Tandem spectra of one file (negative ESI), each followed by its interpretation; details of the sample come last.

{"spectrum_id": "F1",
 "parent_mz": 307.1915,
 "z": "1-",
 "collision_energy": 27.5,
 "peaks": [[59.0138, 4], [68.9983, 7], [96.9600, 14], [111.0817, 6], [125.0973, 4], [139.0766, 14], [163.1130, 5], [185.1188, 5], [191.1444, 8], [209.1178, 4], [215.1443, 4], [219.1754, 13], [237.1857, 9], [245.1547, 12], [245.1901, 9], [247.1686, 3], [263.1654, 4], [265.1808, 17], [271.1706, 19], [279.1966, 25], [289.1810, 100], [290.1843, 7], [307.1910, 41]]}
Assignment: Ion formula C18H27O4-; adduct and structure open. Estimated probability 1.00.
Peaks:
  m/z 307.1910 C18H27O4- precursor
  m/z 289.1810 C18H25O3- loss of H2O
  m/z 279.1966 C17H27O3- loss of CO
  m/z 271.1706 C18H23O2- loss of 2 H2O
  m/z 265.1808 C16H25O3- loss of C2H2O
  m/z 263.1654 C16H23O3- loss of C2H4O
  m/z 245.1547 C16H21O2- loss of C2H6O2
  m/z 237.1857 C15H25O2- loss of C3H2O2
  m/z 219.1754 C15H23O- loss of C3H4O3
  m/z 215.1443 C15H19O- loss of C3H8O3
  m/z 191.1444 C13H19O-
  m/z 185.1188 C10H17O3-
  m/z 163.1130 C11H15O-
  m/z 139.0766 C8H11O2-
  m/z 125.0973 C8H13O-
  m/z 111.0817 C7H11O-
  m/z 68.9983 C3HO2-
  m/z 59.0138 C2H3O2-

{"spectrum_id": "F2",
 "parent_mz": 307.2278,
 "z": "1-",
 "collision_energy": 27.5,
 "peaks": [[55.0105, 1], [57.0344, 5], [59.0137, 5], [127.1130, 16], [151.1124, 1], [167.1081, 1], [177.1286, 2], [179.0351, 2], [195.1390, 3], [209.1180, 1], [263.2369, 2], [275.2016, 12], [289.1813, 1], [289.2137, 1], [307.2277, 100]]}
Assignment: Ion formula C19H31O3-; adduct and structure open. Estimated probability 1.00.
Peaks:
  m/z 307.2277 C19H31O3- precursor
  m/z 275.2016 C18H27O2- loss of CH4O
  m/z 209.1180 C12H17O3- loss of C7H14
  m/z 195.1390 C12H19O2-
  m/z 177.1286 C12H17O-
  m/z 167.1081 C10H15O2-
  m/z 151.1124 C10H15O-
  m/z 127.1130 C8H15O-
  m/z 59.0137 C2H3O2-
  m/z 57.0344 C3H5O-

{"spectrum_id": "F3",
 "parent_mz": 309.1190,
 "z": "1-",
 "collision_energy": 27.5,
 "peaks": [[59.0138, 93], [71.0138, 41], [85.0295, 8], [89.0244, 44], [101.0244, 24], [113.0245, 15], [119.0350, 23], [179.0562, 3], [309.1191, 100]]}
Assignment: Ion C12H21O9-, likely [M-H]- of C12H22O9; structure open. Estimated probability 0.99.
Peaks:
  m/z 309.1191 C12H21O9- precursor
  m/z 119.0350 C4H7O4-
  m/z 113.0245 C5H5O3-
  m/z 101.0244 C4H5O3-
  m/z 89.0244 C3H5O3-
  m/z 85.0295 C4H5O2-
  m/z 71.0138 C3H3O2-
  m/z 59.0138 C2H3O2-

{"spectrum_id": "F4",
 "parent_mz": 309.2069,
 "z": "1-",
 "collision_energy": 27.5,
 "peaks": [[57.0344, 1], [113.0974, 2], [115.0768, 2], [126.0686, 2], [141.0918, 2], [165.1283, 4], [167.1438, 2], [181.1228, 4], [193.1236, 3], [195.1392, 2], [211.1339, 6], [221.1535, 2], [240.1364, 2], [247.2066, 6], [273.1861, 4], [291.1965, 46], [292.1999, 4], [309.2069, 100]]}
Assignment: Ion formula C18H29O4-; adduct and structure open. Estimated probability 1.00.
Peaks:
  m/z 309.2069 C18H29O4- precursor
  m/z 291.1965 C18H27O3- loss of H2O
  m/z 273.1861 C18H25O2- loss of 2 H2O
  m/z 247.2066 C17H27O- loss of CH2O3
  m/z 211.1339 C12H19O3- loss of C6H10O
  m/z 193.1236 C12H17O2-
  m/z 181.1228 C11H17O2-
  m/z 167.1438 C11H19O-
  m/z 165.1283 C11H17O-
  m/z 141.0918 C8H13O2-
  m/z 115.0768 C6H11O2-
  m/z 113.0974 C7H13O-

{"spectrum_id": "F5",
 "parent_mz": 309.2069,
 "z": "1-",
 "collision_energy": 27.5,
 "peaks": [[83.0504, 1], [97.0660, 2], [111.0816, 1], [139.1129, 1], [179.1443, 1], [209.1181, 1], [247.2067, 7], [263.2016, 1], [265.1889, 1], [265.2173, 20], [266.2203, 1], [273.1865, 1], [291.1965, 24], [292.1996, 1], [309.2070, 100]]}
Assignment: Ion formula C18H29O4-; adduct and structure open. Estimated probability 1.00.
Peaks:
  m/z 309.2070 C18H29O4- precursor
  m/z 291.1965 C18H27O3- loss of H2O
  m/z 273.1865 C18H25O2- loss of 2 H2O
  m/z 265.2173 C17H29O2- loss of CO2
  m/z 263.2016 C17H27O2- loss of CH2O2
  m/z 247.2067 C17H27O- loss of CH2O3
  m/z 209.1181 C12H17O3-
  m/z 97.0660 C6H9O-

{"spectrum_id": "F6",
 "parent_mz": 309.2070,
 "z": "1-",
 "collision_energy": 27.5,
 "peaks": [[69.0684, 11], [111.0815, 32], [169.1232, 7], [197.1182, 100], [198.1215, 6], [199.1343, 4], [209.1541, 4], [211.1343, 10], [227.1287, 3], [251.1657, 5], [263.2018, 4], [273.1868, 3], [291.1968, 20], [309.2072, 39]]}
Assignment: Ion formula C18H29O4-; adduct and structure open. Estimated probability 1.00.
Peaks:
  m/z 309.2072 C18H29O4- precursor
  m/z 291.1968 C18H27O3- loss of H2O
  m/z 263.2018 C17H27O2- loss of CH2O2
  m/z 251.1657 C15H23O3- loss of C3H6O
  m/z 211.1343 C12H19O3- loss of C6H10O
  m/z 209.1541 C13H21O2-
  m/z 199.1343 C11H19O3-
  m/z 197.1182 C11H17O3-
  m/z 169.1232 C10H17O2-
  m/z 111.0815 C7H11O-

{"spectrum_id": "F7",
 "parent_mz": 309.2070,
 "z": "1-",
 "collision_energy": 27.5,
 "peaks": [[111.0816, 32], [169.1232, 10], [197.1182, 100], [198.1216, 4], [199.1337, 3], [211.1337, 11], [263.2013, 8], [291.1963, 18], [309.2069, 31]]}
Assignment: Ion formula C18H29O4-; adduct and structure open. Estimated probability 1.00.
Peaks:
  m/z 309.2069 C18H29O4- precursor
  m/z 291.1963 C18H27O3- loss of H2O
  m/z 263.2013 C17H27O2- loss of CH2O2
  m/z 211.1337 C12H19O3- loss of C6H10O
  m/z 197.1182 C11H17O3-
  m/z 169.1232 C10H17O2-
  m/z 111.0816 C7H11O-

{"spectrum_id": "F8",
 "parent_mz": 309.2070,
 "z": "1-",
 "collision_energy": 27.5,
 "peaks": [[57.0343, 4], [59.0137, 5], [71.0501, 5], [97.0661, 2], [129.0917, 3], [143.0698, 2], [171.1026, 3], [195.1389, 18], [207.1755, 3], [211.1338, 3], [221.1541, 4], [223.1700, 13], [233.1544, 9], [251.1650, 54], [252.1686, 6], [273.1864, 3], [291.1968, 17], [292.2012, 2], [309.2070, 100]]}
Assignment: Ion formula C18H29O4-; adduct and structure open. Estimated probability 1.00.
Peaks:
  m/z 309.2070 C18H29O4- precursor
  m/z 291.1968 C18H27O3- loss of H2O
  m/z 273.1864 C18H25O2- loss of 2 H2O
  m/z 251.1650 C15H23O3- loss of C3H6O
  m/z 233.1544 C15H21O2- loss of C3H8O2
  m/z 223.1700 C14H23O2- loss of C4H6O2
  m/z 221.1541 C14H21O2- loss of C4H8O2
  m/z 211.1338 C12H19O3- loss of C6H10O
  m/z 207.1755 C14H23O-
  m/z 195.1389 C12H19O2-
  m/z 171.1026 C9H15O3-
  m/z 129.0917 C7H13O2-
  m/z 97.0661 C6H9O-
  m/z 71.0501 C4H7O-
  m/z 59.0137 C2H3O2-
  m/z 57.0343 C3H5O-

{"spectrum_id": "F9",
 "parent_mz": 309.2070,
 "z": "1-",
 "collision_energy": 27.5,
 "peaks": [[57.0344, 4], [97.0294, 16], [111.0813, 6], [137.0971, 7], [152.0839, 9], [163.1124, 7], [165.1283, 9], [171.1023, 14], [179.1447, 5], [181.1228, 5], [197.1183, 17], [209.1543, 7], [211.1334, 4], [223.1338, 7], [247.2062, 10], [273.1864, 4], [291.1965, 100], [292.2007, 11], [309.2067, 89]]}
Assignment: Ion formula C18H29O4-; adduct and structure open. Estimated probability 1.00.
Peaks:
  m/z 309.2067 C18H29O4- precursor
  m/z 291.1965 C18H27O3- loss of H2O
  m/z 273.1864 C18H25O2- loss of 2 H2O
  m/z 247.2062 C17H27O- loss of CH2O3
  m/z 223.1338 C13H19O3- loss of C5H10O
  m/z 211.1334 C12H19O3- loss of C6H10O
  m/z 209.1543 C13H21O2-
  m/z 197.1183 C11H17O3-
  m/z 181.1228 C11H17O2-
  m/z 179.1447 C12H19O-
  m/z 171.1023 C9H15O3-
  m/z 165.1283 C11H17O-
  m/z 163.1124 C11H15O-
  m/z 137.0971 C9H13O-
  m/z 111.0813 C7H11O-
  m/z 97.0294 C5H5O2-
  m/z 57.0344 C3H5O-

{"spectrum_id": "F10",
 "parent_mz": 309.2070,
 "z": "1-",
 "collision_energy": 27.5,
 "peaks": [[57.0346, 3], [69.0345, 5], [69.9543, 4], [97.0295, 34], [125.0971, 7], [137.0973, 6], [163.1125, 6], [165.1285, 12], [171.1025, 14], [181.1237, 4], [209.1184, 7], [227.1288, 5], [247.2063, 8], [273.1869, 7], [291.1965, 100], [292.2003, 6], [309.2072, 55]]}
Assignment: Ion formula C18H29O4-; adduct and structure open. Estimated probability 1.00.
Peaks:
  m/z 309.2072 C18H29O4- precursor
  m/z 291.1965 C18H27O3- loss of H2O
  m/z 273.1869 C18H25O2- loss of 2 H2O
  m/z 247.2063 C17H27O- loss of CH2O3
  m/z 227.1288 C12H19O4- loss of C6H10
  m/z 209.1184 C12H17O3-
  m/z 181.1237 C11H17O2-
  m/z 171.1025 C9H15O3-
  m/z 165.1285 C11H17O-
  m/z 163.1125 C11H15O-
  m/z 137.0973 C9H13O-
  m/z 125.0971 C8H13O-
  m/z 97.0295 C5H5O2-
  m/z 69.0345 C4H5O-

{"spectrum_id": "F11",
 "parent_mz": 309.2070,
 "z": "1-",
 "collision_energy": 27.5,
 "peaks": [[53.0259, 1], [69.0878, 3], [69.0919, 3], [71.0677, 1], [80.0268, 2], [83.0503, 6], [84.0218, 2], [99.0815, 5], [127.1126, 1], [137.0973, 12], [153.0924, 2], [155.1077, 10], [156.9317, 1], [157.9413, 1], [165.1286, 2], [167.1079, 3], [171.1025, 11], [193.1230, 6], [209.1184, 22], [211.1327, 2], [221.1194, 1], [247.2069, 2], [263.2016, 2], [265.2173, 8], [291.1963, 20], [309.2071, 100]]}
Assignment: Ion formula C18H29O4-; adduct and structure open. Estimated probability 1.00.
Peaks:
  m/z 309.2071 C18H29O4- precursor
  m/z 291.1963 C18H27O3- loss of H2O
  m/z 265.2173 C17H29O2- loss of CO2
  m/z 263.2016 C17H27O2- loss of CH2O2
  m/z 247.2069 C17H27O- loss of CH2O3
  m/z 221.1194 C13H17O3- loss of C5H12O
  m/z 209.1184 C12H17O3-
  m/z 193.1230 C12H17O2-
  m/z 171.1025 C9H15O3-
  m/z 167.1079 C10H15O2-
  m/z 165.1286 C11H17O-
  m/z 155.1077 C9H15O2-
  m/z 153.0924 C9H13O2-
  m/z 137.0973 C9H13O-
  m/z 127.1126 C8H15O-
  m/z 99.0815 C6H11O-
  m/z 83.0503 C5H7O-
  m/z 80.0268 C5H4O-•

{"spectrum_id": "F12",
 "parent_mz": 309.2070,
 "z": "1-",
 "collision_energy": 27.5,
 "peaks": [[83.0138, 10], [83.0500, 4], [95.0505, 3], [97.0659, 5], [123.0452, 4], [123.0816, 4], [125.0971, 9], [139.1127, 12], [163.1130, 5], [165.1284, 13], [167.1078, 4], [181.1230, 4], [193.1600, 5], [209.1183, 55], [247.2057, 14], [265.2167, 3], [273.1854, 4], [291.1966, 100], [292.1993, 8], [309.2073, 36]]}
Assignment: Ion formula C18H29O4-; adduct and structure open. Estimated probability 1.00.
Peaks:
  m/z 309.2073 C18H29O4- precursor
  m/z 291.1966 C18H27O3- loss of H2O
  m/z 273.1854 C18H25O2- loss of 2 H2O
  m/z 209.1183 C12H17O3-
  m/z 193.1600 C13H21O-
  m/z 181.1230 C11H17O2-
  m/z 167.1078 C10H15O2-
  m/z 165.1284 C11H17O-
  m/z 163.1130 C11H15O-
  m/z 139.1127 C9H15O-
  m/z 125.0971 C8H13O-
  m/z 123.0452 C7H7O2-
  m/z 97.0659 C6H9O-
  m/z 83.0138 C4H3O2-

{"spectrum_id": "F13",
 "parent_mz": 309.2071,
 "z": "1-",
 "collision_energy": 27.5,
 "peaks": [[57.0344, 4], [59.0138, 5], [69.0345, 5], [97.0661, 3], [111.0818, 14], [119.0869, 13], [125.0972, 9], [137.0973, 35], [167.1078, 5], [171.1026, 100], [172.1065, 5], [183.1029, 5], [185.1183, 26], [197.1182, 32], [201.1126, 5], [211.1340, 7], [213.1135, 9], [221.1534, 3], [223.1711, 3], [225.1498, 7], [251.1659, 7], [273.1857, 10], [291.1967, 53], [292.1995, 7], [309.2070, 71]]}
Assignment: Ion formula C18H29O4-; adduct and structure open. Likely class: Fatty Acyls. Estimated probability 1.00.
Peaks:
  m/z 309.2070 C18H29O4- precursor
  m/z 291.1967 C18H27O3- loss of H2O
  m/z 273.1857 C18H25O2- loss of 2 H2O
  m/z 251.1659 C15H23O3- loss of C3H6O
  m/z 225.1498 C13H21O3- loss of C5H8O
  m/z 213.1135 C11H17O4- loss of C7H12
  m/z 211.1340 C12H19O3- loss of C6H10O
  m/z 201.1126 C10H17O4-
  m/z 197.1182 C11H17O3-
  m/z 185.1183 C10H17O3-
  m/z 183.1029 C10H15O3-
  m/z 171.1026 C9H15O3-
  m/z 167.1078 C10H15O2-
  m/z 137.0973 C9H13O-
  m/z 125.0972 C8H13O-
  m/z 119.0869 C9H11-
  m/z 111.0818 C7H11O-
  m/z 69.0345 C4H5O-
  m/z 59.0138 C2H3O2-
  m/z 57.0344 C3H5O-

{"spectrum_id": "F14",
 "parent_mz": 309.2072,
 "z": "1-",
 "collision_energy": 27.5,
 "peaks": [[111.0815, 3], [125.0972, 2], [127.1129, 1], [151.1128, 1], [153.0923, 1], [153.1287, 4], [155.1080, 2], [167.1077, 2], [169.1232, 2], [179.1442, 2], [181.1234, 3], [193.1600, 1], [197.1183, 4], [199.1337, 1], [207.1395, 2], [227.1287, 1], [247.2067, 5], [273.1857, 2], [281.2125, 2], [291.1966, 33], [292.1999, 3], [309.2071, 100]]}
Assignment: Ion formula C18H29O4-; adduct and structure open. Estimated probability 1.00.
Peaks:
  m/z 309.2071 C18H29O4- precursor
  m/z 291.1966 C18H27O3- loss of H2O
  m/z 281.2125 C17H29O3- loss of CO
  m/z 273.1857 C18H25O2- loss of 2 H2O
  m/z 247.2067 C17H27O- loss of CH2O3
  m/z 227.1287 C12H19O4- loss of C6H10
  m/z 207.1395 C13H19O2-
  m/z 197.1183 C11H17O3-
  m/z 181.1234 C11H17O2-
  m/z 179.1442 C12H19O-
  m/z 169.1232 C10H17O2-
  m/z 167.1077 C10H15O2-
  m/z 155.1080 C9H15O2-
  m/z 153.1287 C10H17O-
  m/z 151.1128 C10H15O-
  m/z 127.1129 C8H15O-
  m/z 125.0972 C8H13O-
  m/z 111.0815 C7H11O-

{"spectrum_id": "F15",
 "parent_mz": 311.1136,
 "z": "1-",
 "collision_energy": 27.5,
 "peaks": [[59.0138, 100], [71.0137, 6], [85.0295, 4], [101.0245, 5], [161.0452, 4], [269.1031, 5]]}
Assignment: Ion C15H19O7-, likely [M-H]- of C15H20O7; structure open. Estimated probability 0.99.
Chance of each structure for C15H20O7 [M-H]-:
  CC(=O)OCC1OC(OCc2ccccc2)C(O)C(O)C1O: 20%
  not listed: 80%
Peaks:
  m/z 269.1031 C13H17O6- loss of C2H2O
  m/z 161.0452 C6H9O5-
  m/z 101.0245 C4H5O3-
  m/z 85.0295 C4H5O2-
  m/z 71.0137 C3H3O2-
  m/z 59.0138 C2H3O2-

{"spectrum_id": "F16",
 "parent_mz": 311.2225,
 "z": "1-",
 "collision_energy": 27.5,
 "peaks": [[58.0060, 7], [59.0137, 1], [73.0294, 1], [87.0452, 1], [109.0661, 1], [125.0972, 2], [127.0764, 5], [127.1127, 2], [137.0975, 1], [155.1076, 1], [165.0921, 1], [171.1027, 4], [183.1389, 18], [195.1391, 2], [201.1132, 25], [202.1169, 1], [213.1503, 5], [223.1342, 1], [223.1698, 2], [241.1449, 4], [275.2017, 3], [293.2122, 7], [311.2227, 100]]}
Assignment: Ion formula C18H31O4-; adduct and structure open. Estimated probability 1.00.
Peaks:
  m/z 311.2227 C18H31O4- precursor
  m/z 293.2122 C18H29O3- loss of H2O
  m/z 275.2017 C18H27O2- loss of 2 H2O
  m/z 241.1449 C13H21O4- loss of C5H10
  m/z 223.1698 C14H23O2- loss of C4H8O2
  m/z 223.1342 C13H19O3- loss of C5H12O
  m/z 213.1503 C12H21O3- loss of C6H10O
  m/z 201.1132 C10H17O4-
  m/z 195.1391 C12H19O2-
  m/z 183.1389 C11H19O2-
  m/z 171.1027 C9H15O3-
  m/z 165.0921 C10H13O2-
  m/z 155.1076 C9H15O2-
  m/z 127.1127 C8H15O-
  m/z 127.0764 C7H11O2-
  m/z 125.0972 C8H13O-
  m/z 109.0661 C7H9O-
  m/z 87.0452 C4H7O2-
  m/z 73.0294 C3H5O2-

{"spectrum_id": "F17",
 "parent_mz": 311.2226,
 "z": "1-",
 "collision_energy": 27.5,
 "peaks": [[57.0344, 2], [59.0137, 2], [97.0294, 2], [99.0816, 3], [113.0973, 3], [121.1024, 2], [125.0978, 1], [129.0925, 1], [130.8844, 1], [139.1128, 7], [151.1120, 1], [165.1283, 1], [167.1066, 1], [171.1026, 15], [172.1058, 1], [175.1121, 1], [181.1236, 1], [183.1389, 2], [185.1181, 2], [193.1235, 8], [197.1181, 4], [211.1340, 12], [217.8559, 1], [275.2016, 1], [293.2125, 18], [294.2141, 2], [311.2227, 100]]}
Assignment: Ion formula C18H31O4-; adduct and structure open. Likely class: Fatty Acyls. Estimated probability 1.00.
Peaks:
  m/z 311.2227 C18H31O4- precursor
  m/z 293.2125 C18H29O3- loss of H2O
  m/z 275.2016 C18H27O2- loss of 2 H2O
  m/z 211.1340 C12H19O3-
  m/z 197.1181 C11H17O3-
  m/z 193.1235 C12H17O2-
  m/z 185.1181 C10H17O3-
  m/z 183.1389 C11H19O2-
  m/z 181.1236 C11H17O2-
  m/z 171.1026 C9H15O3-
  m/z 165.1283 C11H17O-
  m/z 151.1120 C10H15O-
  m/z 139.1128 C9H15O-
  m/z 129.0925 C7H13O2-
  m/z 125.0978 C8H13O-
  m/z 121.1024 C9H13-
  m/z 113.0973 C7H13O-
  m/z 99.0816 C6H11O-
  m/z 97.0294 C5H5O2-
  m/z 59.0137 C2H3O2-
  m/z 57.0344 C3H5O-

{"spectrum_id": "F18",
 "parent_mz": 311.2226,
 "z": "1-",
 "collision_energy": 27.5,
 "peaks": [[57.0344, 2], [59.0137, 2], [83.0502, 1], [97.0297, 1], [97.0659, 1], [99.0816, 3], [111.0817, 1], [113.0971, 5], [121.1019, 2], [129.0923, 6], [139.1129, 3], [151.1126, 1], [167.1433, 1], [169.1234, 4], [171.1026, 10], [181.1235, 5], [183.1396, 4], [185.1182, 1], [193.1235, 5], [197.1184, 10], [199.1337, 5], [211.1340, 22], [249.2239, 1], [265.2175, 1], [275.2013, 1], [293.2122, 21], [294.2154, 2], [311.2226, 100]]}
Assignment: Ion formula C18H31O4-; adduct and structure open. Estimated probability 1.00.
Peaks:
  m/z 311.2226 C18H31O4- precursor
  m/z 293.2122 C18H29O3- loss of H2O
  m/z 275.2013 C18H27O2- loss of 2 H2O
  m/z 265.2175 C17H29O2- loss of CH2O2
  m/z 211.1340 C12H19O3-
  m/z 199.1337 C11H19O3-
  m/z 197.1184 C11H17O3-
  m/z 193.1235 C12H17O2-
  m/z 185.1182 C10H17O3-
  m/z 183.1396 C11H19O2-
  m/z 181.1235 C11H17O2-
  m/z 171.1026 C9H15O3-
  m/z 169.1234 C10H17O2-
  m/z 151.1126 C10H15O-
  m/z 139.1129 C9H15O-
  m/z 129.0923 C7H13O2-
  m/z 121.1019 C9H13-
  m/z 113.0971 C7H13O-
  m/z 111.0817 C7H11O-
  m/z 99.0816 C6H11O-
  m/z 97.0659 C6H9O-
  m/z 97.0297 C5H5O2-
  m/z 83.0502 C5H7O-
  m/z 59.0137 C2H3O2-
  m/z 57.0344 C3H5O-

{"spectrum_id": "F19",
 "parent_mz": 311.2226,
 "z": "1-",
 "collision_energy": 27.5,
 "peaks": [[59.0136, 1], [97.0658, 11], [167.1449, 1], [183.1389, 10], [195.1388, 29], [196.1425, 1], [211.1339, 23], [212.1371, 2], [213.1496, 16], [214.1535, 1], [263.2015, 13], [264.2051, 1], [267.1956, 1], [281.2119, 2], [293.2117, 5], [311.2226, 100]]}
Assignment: Ion formula C18H31O4-; adduct and structure open. Estimated probability 1.00.
Peaks:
  m/z 311.2226 C18H31O4- precursor
  m/z 293.2117 C18H29O3- loss of H2O
  m/z 281.2119 C17H29O3- loss of CH2O
  m/z 263.2015 C17H27O2- loss of CH4O2
  m/z 213.1496 C12H21O3- loss of C6H10O
  m/z 211.1339 C12H19O3-
  m/z 195.1388 C12H19O2-
  m/z 183.1389 C11H19O2-
  m/z 97.0658 C6H9O-
  m/z 59.0136 C2H3O2-

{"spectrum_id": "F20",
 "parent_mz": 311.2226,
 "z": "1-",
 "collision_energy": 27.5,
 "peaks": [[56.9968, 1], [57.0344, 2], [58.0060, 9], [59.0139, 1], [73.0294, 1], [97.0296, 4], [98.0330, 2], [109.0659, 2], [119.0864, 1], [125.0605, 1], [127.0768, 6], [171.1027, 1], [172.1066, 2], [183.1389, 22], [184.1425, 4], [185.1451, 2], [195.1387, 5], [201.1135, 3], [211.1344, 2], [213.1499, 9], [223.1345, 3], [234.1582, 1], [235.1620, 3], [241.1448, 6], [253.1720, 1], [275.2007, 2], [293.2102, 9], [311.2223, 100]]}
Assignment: Ion formula C18H31O4-; adduct and structure open. Likely class: Fatty Acyls. Estimated probability 1.00.
Peaks:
  m/z 311.2223 C18H31O4- precursor
  m/z 241.1448 C13H21O4- loss of C5H10
  m/z 223.1345 C13H19O3- loss of C5H12O
  m/z 213.1499 C12H21O3- loss of C6H10O
  m/z 211.1344 C12H19O3-
  m/z 201.1135 C10H17O4-
  m/z 195.1387 C12H19O2-
  m/z 183.1389 C11H19O2-
  m/z 171.1027 C9H15O3-
  m/z 127.0768 C7H11O2-
  m/z 125.0605 C7H9O2-
  m/z 109.0659 C7H9O-
  m/z 97.0296 C5H5O2-
  m/z 73.0294 C3H5O2-
  m/z 59.0139 C2H3O2-
  m/z 57.0344 C3H5O-

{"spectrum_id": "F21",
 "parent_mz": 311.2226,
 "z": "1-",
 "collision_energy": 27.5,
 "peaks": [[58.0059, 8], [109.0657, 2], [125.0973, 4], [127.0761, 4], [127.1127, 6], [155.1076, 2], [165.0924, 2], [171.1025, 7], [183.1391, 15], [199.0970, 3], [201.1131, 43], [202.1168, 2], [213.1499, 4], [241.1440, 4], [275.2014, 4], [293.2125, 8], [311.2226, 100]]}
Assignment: Ion formula C18H31O4-; adduct and structure open. Estimated probability 1.00.
Peaks:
  m/z 311.2226 C18H31O4- precursor
  m/z 293.2125 C18H29O3- loss of H2O
  m/z 275.2014 C18H27O2- loss of 2 H2O
  m/z 241.1440 C13H21O4- loss of C5H10
  m/z 213.1499 C12H21O3- loss of C6H10O
  m/z 201.1131 C10H17O4-
  m/z 199.0970 C10H15O4-
  m/z 183.1391 C11H19O2-
  m/z 171.1025 C9H15O3-
  m/z 165.0924 C10H13O2-
  m/z 155.1076 C9H15O2-
  m/z 127.1127 C8H15O-
  m/z 127.0761 C7H11O2-
  m/z 125.0973 C8H13O-
  m/z 109.0657 C7H9O-

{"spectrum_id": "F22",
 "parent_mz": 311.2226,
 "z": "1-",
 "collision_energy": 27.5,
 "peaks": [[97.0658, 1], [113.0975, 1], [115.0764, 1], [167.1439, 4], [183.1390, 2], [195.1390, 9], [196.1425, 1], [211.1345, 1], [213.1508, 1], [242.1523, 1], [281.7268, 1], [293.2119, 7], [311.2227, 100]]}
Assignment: Ion formula C18H31O4-; adduct and structure open. Estimated probability 1.00.
Peaks:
  m/z 311.2227 C18H31O4- precursor
  m/z 293.2119 C18H29O3- loss of H2O
  m/z 213.1508 C12H21O3- loss of C6H10O
  m/z 211.1345 C12H19O3-
  m/z 195.1390 C12H19O2-
  m/z 183.1390 C11H19O2-
  m/z 167.1439 C11H19O-
  m/z 115.0764 C6H11O2-
  m/z 113.0975 C7H13O-
  m/z 97.0658 C6H9O-

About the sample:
Organism listed for the study: Rostellularia procumbens
Mass spectrometer: Q Exactive
Dataset: Reference metabolome of Rostellularia procumbens, several tissues, redundant spectra removed
